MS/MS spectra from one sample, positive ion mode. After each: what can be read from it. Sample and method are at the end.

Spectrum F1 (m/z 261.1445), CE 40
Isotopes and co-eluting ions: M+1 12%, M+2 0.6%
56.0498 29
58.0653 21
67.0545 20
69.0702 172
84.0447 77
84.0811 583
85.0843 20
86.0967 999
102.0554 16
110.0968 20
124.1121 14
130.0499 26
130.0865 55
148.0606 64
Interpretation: Level 3: C11H20N2O5 | [M+H]+ | Leu-Glu or isomer | CC(C)CC(N)C(=O)NC(CCC(=O)O)C(=O)O. (Organic acids and derivatives / Carboxylic acids and derivatives). It comes off at 1.6 min.
Peak formulas, by exact mass: 69.0702 = C5H9+; 84.0447 = C4H6NO+; 84.0811 = C5H10N+; 86.0967 = C5H12N+; 102.0554 = C4H8NO2+; 130.0499 = C5H8NO3+; 130.0865 = C6H12NO2+; 148.0606 = C5H10NO4+

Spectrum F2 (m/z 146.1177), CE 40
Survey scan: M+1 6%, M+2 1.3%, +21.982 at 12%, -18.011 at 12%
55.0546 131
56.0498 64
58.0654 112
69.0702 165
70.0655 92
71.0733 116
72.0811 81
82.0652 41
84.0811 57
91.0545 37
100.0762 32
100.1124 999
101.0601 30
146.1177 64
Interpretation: Level 3: C7H15NO2 | [M+H]+ | N-Methylisoleucine or isomer | CCC(C)C(NC)C(=O)O. (Carboxylic acids and derivatives). It comes off at 1.7 min.
Peak formulas, by exact mass: 56.0498 = C3H6N+; 58.0654 = C3H8N+; 69.0702 = C5H9+; 70.0655 = C4H8N+; 72.0811 = C4H10N+; 100.1124 = C6H14N+; 146.1177 = C7H16NO2+ precursor

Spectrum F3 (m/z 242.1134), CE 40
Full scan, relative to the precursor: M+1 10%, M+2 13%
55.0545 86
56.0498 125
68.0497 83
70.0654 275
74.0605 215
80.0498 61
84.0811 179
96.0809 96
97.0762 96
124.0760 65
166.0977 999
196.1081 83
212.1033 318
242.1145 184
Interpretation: Best ion formula, uncertain: C10H16N3O4+. It comes off at 1.7 min.
Peak formulas, by exact mass: 55.0545 = C4H7+; 56.0498 = C3H6N+; 68.0497 = C4H6N+; 70.0654 = C4H8N+; 74.0605 = C3H8NO+; 80.0498 = C5H6N+; 84.0811 = C5H10N+; 96.0809 = C6H10N+; 97.0762 = C5H9N2+; 124.0760 = C7H10NO+; 166.0977 = C8H12N3O+; 196.1081 = C9H14N3O2+; 212.1033 = C9H14N3O3+; 242.1145 = C10H16N3O4+ precursor

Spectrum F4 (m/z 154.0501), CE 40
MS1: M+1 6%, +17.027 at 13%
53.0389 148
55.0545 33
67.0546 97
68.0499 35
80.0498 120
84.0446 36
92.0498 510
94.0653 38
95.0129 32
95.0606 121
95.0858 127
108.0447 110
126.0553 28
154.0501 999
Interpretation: Likely formula C7H7NO3 ([M+H]+, ion C7H8NO3+). It comes off at 1.7 min.
Candidates for C7H7NO3 [M+H]+, with the chance of each: 1-methyl-4-oxopyridine-3-carboxylic acid, Cn1ccc(=O)c(C(=O)O)c1 (0.08); 4-Hydroxy-6-methylnicotinic acid, Cc1cc(=O)c(C(=O)O)c[nH]1 (0.07); none of these (0.85)
Peak formulas, by exact mass: 53.0389 = C4H5+; 55.0545 = C4H7+; 67.0546 = C5H7+; 68.0499 = C4H6N+; 80.0498 = C5H6N+; 84.0446 = C4H6NO+; 92.0498 = C6H6N+; 95.0129 = C5H3O2+; 108.0447 = C6H6NO+; 126.0553 = C6H8NO2+; 154.0501 = C7H8NO3+ precursor

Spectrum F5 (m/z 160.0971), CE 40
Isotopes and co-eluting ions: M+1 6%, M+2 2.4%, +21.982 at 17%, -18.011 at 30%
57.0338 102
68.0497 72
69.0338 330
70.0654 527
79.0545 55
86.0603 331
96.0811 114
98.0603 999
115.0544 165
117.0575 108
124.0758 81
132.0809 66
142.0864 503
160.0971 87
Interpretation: Ion formula C7H14NO3+; adduct and structure open. It comes off at 1.7 min.
Peak formulas, by exact mass: 57.0338 = C3H5O+; 68.0497 = C4H6N+; 69.0338 = C4H5O+; 70.0654 = C4H8N+; 79.0545 = C6H7+; 86.0603 = C4H8NO+; 96.0811 = C6H10N+; 98.0603 = C5H8NO+; 124.0758 = C7H10NO+; 142.0864 = C7H12NO2+; 160.0971 = C7H14NO3+ precursor

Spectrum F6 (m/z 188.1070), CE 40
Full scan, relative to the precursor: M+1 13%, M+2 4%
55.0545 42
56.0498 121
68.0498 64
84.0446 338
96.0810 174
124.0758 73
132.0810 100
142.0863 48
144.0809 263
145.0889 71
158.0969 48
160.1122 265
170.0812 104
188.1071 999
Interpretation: Ion formula C12H14NO+; adduct and structure open. It comes off at 1.7 min.
Peak formulas, by exact mass: 55.0545 = C4H7+; 56.0498 = C3H6N+; 68.0498 = C4H6N+; 84.0446 = C4H6NO+; 96.0810 = C6H10N+; 124.0758 = C7H10NO+; 132.0810 = C9H10N+; 144.0809 = C10H10N+; 145.0889 = C10H11N+•; 158.0969 = C11H12N+; 160.1122 = C11H14N+; 188.1071 = C12H14NO+ precursor

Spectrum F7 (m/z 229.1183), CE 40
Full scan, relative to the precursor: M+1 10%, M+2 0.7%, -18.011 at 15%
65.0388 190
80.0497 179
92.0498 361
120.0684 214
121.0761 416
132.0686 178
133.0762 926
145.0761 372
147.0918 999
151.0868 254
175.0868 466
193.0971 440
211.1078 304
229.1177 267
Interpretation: Likely formula C10H16N2O4 ([M+H]+, ion C10H17N2O4+). Likely class: Diazines. It comes off at 1.7 min.
Peak formulas, by exact mass: 65.0388 = C5H5+; 80.0497 = C5H6N+; 92.0498 = C6H6N+; 120.0684 = C7H8N2+•; 121.0761 = C7H9N2+; 132.0686 = C8H8N2+•; 133.0762 = C8H9N2+; 145.0761 = C9H9N2+; 147.0918 = C9H11N2+; 151.0868 = C8H11N2O+; 175.0868 = C10H11N2O+; 193.0971 = C10H13N2O2+; 211.1078 = C10H15N2O3+; 229.1177 = C10H17N2O4+ precursor

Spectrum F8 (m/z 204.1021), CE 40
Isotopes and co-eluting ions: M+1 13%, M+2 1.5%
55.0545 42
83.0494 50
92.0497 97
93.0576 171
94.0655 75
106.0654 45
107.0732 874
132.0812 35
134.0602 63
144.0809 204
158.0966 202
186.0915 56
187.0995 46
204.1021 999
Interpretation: Ion formula C12H14NO2+; adduct and structure open. It comes off at 1.8 min.
Peak formulas, by exact mass: 55.0545 = C4H7+; 83.0494 = C5H7O+; 92.0497 = C6H6N+; 93.0576 = C6H7N+•; 94.0655 = C6H8N+; 106.0654 = C7H8N+; 107.0732 = C7H9N+•; 134.0602 = C8H8NO+; 144.0809 = C10H10N+; 158.0966 = C11H12N+; 186.0915 = C12H12NO+; 204.1021 = C12H14NO2+ precursor

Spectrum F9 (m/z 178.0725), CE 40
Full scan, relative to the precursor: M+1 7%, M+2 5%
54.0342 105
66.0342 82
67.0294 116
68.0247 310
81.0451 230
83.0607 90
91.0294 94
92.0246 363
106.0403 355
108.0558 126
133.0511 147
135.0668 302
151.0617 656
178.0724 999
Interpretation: Likely formula C7H7N5O ([M+H]+, ion C7H8N5O+). Likely class: Pteridines and derivatives. It comes off at 1.8 min.
Candidates for C7H7N5O [M+H]+, with the chance of each: 2-Amino-4-hydroxypteridine, Cc1cnc2[nH]c(=N)nc(O)c2n1 (0.40); 2-amino-7-methylpteridin-4-ol, Cc1cnc2c(O)nc(N)nc2n1 (0.20); none of these (0.40)
Peak formulas, by exact mass: 54.0342 = C3H4N+; 66.0342 = C4H4N+; 67.0294 = C3H3N2+; 81.0451 = C4H5N2+; 83.0607 = C4H7N2+; 91.0294 = C5H3N2+; 92.0246 = C4H2N3+; 106.0403 = C5H4N3+; 108.0558 = C5H6N3+; 133.0511 = C6H5N4+; 135.0668 = C6H7N4+; 151.0617 = C6H7N4O+; 178.0724 = C7H8N5O+ precursor

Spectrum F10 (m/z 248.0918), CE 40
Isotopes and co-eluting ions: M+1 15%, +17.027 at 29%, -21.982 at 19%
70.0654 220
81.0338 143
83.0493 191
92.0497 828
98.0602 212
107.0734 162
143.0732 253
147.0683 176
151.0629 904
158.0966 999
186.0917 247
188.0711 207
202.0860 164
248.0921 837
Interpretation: Likely formula C13H13NO4 ([M+H]+, ion C13H14NO4+). It comes off at 1.8 min.
Candidates for C13H13NO4 [M+H]+, with the chance of each: 4-[[5-(hydroxymethyl)furan-2-yl]methylamino]benzoic acid, O=C(O)c1ccc(NCc2ccc(CO)o2)cc1 (0.45); 4-[[(1Z)-1-(2-oxooxolan-3-ylidene)ethyl]amino]benzoic acid, CC(Nc1ccc(C(=O)O)cc1)=C1CCOC1=O (0.06); (4-methyl-5-oxo-2H-furan-2-yl) N-methyl-N-phenylcarbamate, CC1=CC(OC(=O)N(C)c2ccccc2)OC1=O (0.05); C#CCCCC(=O)Nc1ccc(O)c(C(=O)O)c1 (in silico) (0.03); none of these (0.41)
Peak formulas, by exact mass: 70.0654 = C4H8N+; 81.0338 = C5H5O+; 83.0493 = C5H7O+; 92.0497 = C6H6N+; 98.0602 = C5H8NO+; 107.0734 = C7H9N+•; 143.0732 = C10H9N+•; 147.0683 = C9H9NO+•; 151.0629 = C8H9NO2+•; 158.0966 = C11H12N+; 186.0917 = C12H12NO+; 188.0711 = C11H10NO2+; 202.0860 = C12H12NO2+; 248.0921 = C13H14NO4+ precursor

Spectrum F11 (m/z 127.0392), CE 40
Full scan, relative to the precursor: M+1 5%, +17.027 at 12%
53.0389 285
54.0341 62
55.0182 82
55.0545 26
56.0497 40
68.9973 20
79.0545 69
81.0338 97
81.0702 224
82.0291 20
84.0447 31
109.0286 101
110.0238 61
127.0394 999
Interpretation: Ion formula C6H7O3+; adduct and structure open. Likely class: Pyrans. It comes off at 1.9 min.
Peak formulas, by exact mass: 53.0389 = C4H5+; 55.0182 = C3H3O+; 55.0545 = C4H7+; 68.9973 = C3HO2+; 81.0338 = C5H5O+; 109.0286 = C6H5O2+; 127.0394 = C6H7O3+ precursor

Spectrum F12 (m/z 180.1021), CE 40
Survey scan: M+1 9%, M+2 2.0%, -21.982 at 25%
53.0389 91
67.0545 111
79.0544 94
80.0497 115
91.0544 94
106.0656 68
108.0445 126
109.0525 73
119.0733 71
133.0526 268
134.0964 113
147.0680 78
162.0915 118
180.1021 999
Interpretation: Likely formula C10H13NO2 ([M+H]+, ion C10H14NO2+). It comes off at 1.9 min.
Peak formulas, by exact mass: 53.0389 = C4H5+; 67.0545 = C5H7+; 79.0544 = C6H7+; 80.0497 = C5H6N+; 91.0544 = C7H7+; 106.0656 = C7H8N+; 108.0445 = C6H6NO+; 109.0525 = C6H7NO+•; 119.0733 = C8H9N+•; 133.0526 = C8H7NO+•; 134.0964 = C9H12N+; 147.0680 = C9H9NO+•; 162.0915 = C10H12NO+; 180.1021 = C10H14NO2+ precursor

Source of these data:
Organism: Homo sapiens
MS platform: Thermo Fusion Tribrid Orbitrap
Study design: Untargeted metabolomics of human feces was used to find candidate activators of the aryl hydrocarbon receptor produced by gut microbiota. Feces came from people at risk for cardiovascular disease in a crossover feeding trial with defined diets.
Run details: extract: 80% methanol with 0.1% formic acid; material: feces; chromatography: Reversed phase; BEH C18 column (2.1 × 100 mm, 1.7 µm particle size; ); treatment: defined diet
Data set: Global profiling for human feces
